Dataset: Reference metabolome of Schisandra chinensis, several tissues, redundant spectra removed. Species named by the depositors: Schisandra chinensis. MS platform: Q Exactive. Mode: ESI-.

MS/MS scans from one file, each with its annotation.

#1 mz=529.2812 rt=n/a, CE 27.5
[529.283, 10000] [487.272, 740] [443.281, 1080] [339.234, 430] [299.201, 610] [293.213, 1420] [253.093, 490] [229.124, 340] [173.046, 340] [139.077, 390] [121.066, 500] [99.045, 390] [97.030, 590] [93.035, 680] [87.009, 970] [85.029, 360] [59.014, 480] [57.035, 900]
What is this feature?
Ion C30H41O8-, likely [M-H]- of C30H42O8; structure open. (p = 0.90).
Peaks:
- m/z 57.035 C3H5O-
- m/z 59.014 C2H3O2-
- m/z 85.029 C4H5O2-
- m/z 87.009 C3H3O3-
- m/z 93.035 C6H5O-
- m/z 97.030 C5H5O2-
- m/z 99.045 C5H7O2-
- m/z 121.066 C8H9O-
- m/z 139.077 C8H11O2-
- m/z 173.046 C7H9O5-
- m/z 229.124 C15H17O2-
- m/z 253.093 C9H17O8-
- m/z 293.213 C18H29O3-
- m/z 299.201 C20H27O2-
- m/z 339.234 C23H31O2-
- m/z 443.281 C27H39O5- (C3H2O3 lost)
- m/z 487.272 C28H39O7- (C2H2O lost)
- m/z 529.283 precursor

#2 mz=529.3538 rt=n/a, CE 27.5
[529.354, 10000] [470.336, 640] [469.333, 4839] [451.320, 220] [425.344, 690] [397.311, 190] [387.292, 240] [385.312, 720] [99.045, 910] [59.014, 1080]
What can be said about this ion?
Composition C32H49O6-; not identified further. (p = 1.00).
Peaks:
- m/z 59.014 C2H3O2-
- m/z 99.045 C5H7O2-
- m/z 385.312 C26H41O2-
- m/z 387.292 C25H39O3-
- m/z 425.344 C29H45O2-
- m/z 469.333 C30H45O4- (C2H4O2 lost)
- m/z 529.354 precursor

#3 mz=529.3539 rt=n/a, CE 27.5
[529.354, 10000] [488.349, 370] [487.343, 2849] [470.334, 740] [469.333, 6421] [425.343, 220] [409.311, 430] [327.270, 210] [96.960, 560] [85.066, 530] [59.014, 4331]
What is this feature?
Composition C32H49O6-; not identified further. (p = 1.00).
Peaks:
- m/z 59.014 C2H3O2-
- m/z 85.066 C5H9O-
- m/z 409.311 C28H41O2-
- m/z 469.333 C30H45O4- (C2H4O2 lost)
- m/z 487.343 C30H47O5- (C2H2O lost)
- m/z 529.354 precursor
